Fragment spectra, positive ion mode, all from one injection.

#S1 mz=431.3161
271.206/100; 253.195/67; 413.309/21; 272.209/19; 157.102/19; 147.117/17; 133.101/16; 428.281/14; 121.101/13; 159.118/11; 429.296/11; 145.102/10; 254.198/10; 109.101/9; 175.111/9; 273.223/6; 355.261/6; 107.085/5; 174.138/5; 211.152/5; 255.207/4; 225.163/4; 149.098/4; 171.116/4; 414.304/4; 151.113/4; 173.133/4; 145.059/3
Likely formula C27H42O4 ([M+H]+, ion C27H43O4+). (p = 0.96). Retention 418 s.
Fragment ions: 273.223 C19H29O+; 271.206 C19H27O+; 253.195 C19H25+; 171.116 C13H15+; 159.118 C12H15+; 157.102 C12H13+; 147.117 C11H15+; 145.102 C11H13+; 133.101 C10H13+; 121.101 C9H13+; 109.101 C8H13+; 107.085 C8H11+

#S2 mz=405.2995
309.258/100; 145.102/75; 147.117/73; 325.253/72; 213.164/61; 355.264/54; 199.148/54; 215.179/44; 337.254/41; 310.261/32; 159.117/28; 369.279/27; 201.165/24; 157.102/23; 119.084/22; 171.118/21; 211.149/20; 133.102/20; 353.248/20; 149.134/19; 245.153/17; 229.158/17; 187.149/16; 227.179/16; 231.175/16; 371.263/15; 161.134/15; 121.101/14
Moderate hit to methyl (3alpha)-3-hydroxy-12-oxocholan-24-oate, COC(=O)CCC(C)C1CCC2C3CCC4CC(O)CCC4(C)C3CC(=O)C12C; C25H40O4 as [M+H]+. The formula is firmer than the structure. Retention 419 s.
Fragment ions: 369.279 C25H37O2+ loss of 2 H2O; 355.264 C24H35O2+ loss of CH6O2; 337.254 C24H33O+ loss of CH8O3; 309.258 C23H33+ loss of C2H8O4; 245.153 C16H21O2+; 229.158 C16H21O+; 227.179 C17H23+; 213.164 C16H21+; 199.148 C15H19+; 187.149 C14H19+; 171.118 C13H15+; 159.117 C12H15+; 157.102 C12H13+; 147.117 C11H15+; 145.102 C11H13+; 133.102 C10H13+; 121.101 C9H13+

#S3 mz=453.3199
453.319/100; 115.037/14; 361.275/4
Likely formula C24H46O6 ([M+Na]+, ion C24H46NaO6+). (p = 0.99). Retention 424 s.
Fragment ions: 453.319 precursor; 361.275 C23H37O3+ loss of CH9NaO3; 115.037 C3H8NaO3+

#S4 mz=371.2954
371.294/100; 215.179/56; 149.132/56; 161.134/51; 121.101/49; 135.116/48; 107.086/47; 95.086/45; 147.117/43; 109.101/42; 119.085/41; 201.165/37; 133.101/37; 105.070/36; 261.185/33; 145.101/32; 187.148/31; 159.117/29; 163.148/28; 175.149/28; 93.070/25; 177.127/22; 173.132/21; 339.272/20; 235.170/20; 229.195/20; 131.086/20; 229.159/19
Ion formula C25H39O2+; adduct and structure open. (p = 1.00). Retention 432 s.
Fragment ions: 371.294 precursor; 261.185 C17H25O2+; 235.170 C15H23O2+; 229.195 C17H25+; 229.159 C16H21O+; 215.179 C16H23+; 201.165 C15H21+; 187.148 C14H19+; 177.127 C12H17O+; 175.149 C13H19+; 173.132 C13H17+; 163.148 C12H19+; 159.117 C12H15+; 149.132 C11H17+; 147.117 C11H15+; 145.101 C11H13+; 135.116 C10H15+; 133.101 C10H13+; 131.086 C10H11+; 121.101 C9H13+; 119.085 C9H11+; 109.101 C8H13+; 107.086 C8H11+; 105.070 C8H9+; 95.086 C7H11+; 93.070 C7H9+

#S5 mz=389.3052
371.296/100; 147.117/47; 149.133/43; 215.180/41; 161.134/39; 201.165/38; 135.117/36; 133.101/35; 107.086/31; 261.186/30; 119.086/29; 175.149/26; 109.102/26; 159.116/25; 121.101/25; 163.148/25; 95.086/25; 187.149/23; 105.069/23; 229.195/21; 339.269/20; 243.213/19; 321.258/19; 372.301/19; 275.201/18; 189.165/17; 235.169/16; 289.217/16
Ion formula C25H41O3+; adduct and structure open. (p = 1.00). Retention 434 s.
Fragment ions: 371.296 C25H39O2+ loss of H2O; 339.269 C24H35O+ loss of CH6O2; 321.258 C24H33+ loss of CH8O3; 289.217 C19H29O2+; 275.201 C18H27O2+; 261.186 C17H25O2+; 235.169 C15H23O2+; 229.195 C17H25+; 215.180 C16H23+; 201.165 C15H21+; 189.165 C14H21+; 187.149 C14H19+; 175.149 C13H19+; 163.148 C12H19+; 161.134 C12H17+; 149.133 C11H17+; 147.117 C11H15+; 135.117 C10H15+; 133.101 C10H13+; 121.101 C9H13+; 119.086 C9H11+; 109.102 C8H13+; 107.086 C8H11+; 95.086 C7H11+
Chance of each structure for C25H42O4 [M+H-H2O]+: Methyl Deoxycholate, COC(=O)CCC(C)C1CCC2C3CCC4CC(O)CCC4(C)C3CC(O)C12C 0.23; COC1CCC2(C)C(CCC3C2CC(O)C2(C)C(C(C)CCC(=O)O)CCC32)C1 0.03; none of these 0.74

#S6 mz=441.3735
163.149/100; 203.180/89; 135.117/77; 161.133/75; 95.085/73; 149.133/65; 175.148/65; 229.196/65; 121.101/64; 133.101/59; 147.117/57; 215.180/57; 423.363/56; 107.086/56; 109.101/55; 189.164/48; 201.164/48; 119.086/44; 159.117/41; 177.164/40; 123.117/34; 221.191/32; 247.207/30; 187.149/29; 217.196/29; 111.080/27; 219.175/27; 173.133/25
Level 2: Soyaspongenol C | C30H48O2 | [M+H]+ | CC1(C)C=CC2(C)CCC3(C)C(=CCC4C5(C)CCC(O)C(C)(CO)C5CCC43C)C2C1. Retention 450 s.
Fragment ions: 423.363 C30H47O+ loss of H2O; 247.207 C17H27O+; 229.196 C17H25+; 221.191 C15H25O+; 219.175 C15H23O+; 217.196 C16H25+; 215.180 C16H23+; 203.180 C15H23+; 201.164 C15H21+; 189.164 C14H21+; 187.149 C14H19+; 177.164 C13H21+; 175.148 C13H19+; 173.133 C13H17+; 163.149 C12H19+; 161.133 C12H17+; 159.117 C12H15+; 149.133 C11H17+; 147.117 C11H15+; 135.117 C10H15+; 133.101 C10H13+; 123.117 C9H15+; 121.101 C9H13+; 119.086 C9H11+; 111.080 C7H11O+; 109.101 C8H13+; 107.086 C8H11+; 95.085 C7H11+

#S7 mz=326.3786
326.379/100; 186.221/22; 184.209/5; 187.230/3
Didecyl-dimethylammonium, CCCCCCCCCC[N+](C)(C)CCCCCCCCCC or a close isomer (C22H48N, [M]+). (p = 0.96). Retention 465 s.
Fragment ions: 326.379 precursor; 186.221 C12H28N+
Chance of each structure for C22H48N [M]+: Didecyl-dimethylammonium, CCCCCCCCCC[N+](C)(C)CCCCCCCCCC 0.96; none of these 0.04

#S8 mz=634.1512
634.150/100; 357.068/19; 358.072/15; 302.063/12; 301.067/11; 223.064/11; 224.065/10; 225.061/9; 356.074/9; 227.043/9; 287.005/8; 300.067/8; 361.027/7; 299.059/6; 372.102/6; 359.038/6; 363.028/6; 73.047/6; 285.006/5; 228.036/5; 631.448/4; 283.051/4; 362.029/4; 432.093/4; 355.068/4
Unknown. Retention 554 s.

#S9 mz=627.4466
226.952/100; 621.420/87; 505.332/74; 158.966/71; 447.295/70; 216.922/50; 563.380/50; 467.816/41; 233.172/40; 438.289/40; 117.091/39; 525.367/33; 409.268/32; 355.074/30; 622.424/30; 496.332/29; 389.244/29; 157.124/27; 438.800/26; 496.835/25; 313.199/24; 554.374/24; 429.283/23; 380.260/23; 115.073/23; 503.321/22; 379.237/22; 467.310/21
Not annotated. Retention 653 s.

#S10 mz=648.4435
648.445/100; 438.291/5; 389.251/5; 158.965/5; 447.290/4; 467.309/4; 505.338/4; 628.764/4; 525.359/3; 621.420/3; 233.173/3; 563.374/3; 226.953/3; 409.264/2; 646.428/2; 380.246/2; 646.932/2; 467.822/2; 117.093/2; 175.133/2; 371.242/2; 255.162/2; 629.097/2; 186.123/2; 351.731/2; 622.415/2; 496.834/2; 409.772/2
No annotation. Retention 668 s.

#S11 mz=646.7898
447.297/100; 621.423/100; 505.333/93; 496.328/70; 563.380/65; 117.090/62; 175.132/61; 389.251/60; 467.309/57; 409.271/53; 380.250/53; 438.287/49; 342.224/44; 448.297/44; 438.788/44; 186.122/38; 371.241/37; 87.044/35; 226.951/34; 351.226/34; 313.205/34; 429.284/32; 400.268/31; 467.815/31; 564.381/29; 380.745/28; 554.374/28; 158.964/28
Unassigned. Retention 670 s.

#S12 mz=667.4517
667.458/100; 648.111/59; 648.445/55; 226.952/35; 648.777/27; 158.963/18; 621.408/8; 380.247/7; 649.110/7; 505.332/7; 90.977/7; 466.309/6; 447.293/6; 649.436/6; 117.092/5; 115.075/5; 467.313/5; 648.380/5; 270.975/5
Not annotated. Retention 681 s.

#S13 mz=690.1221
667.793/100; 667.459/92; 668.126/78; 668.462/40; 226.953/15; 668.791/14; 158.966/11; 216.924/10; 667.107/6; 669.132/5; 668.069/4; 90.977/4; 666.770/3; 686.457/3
No annotation. Retention 692 s.

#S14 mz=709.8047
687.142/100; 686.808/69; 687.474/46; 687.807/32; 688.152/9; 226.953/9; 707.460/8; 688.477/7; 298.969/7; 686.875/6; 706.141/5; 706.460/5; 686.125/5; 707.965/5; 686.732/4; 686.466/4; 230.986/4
No annotation. Retention 709 s.

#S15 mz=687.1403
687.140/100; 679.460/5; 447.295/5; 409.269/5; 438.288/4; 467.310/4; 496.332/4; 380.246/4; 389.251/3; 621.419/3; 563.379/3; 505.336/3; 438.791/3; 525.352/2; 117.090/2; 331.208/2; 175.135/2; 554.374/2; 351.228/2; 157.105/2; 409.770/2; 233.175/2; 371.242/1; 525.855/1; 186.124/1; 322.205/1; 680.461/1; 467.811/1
Unassigned. Retention 712 s.

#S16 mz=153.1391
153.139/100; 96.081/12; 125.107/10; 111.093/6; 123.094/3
Ion formula C9H17N2+; adduct and structure open. Likely class: Azepanes. (p = 1.00). Retention 717 s.
Fragment ions: 153.139 precursor; 125.107 C7H13N2+ loss of C2H4; 96.081 C6H10N+ loss of C3H7N

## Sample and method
Source: Mus musculus
Mass spectrometer: maXis
Preparation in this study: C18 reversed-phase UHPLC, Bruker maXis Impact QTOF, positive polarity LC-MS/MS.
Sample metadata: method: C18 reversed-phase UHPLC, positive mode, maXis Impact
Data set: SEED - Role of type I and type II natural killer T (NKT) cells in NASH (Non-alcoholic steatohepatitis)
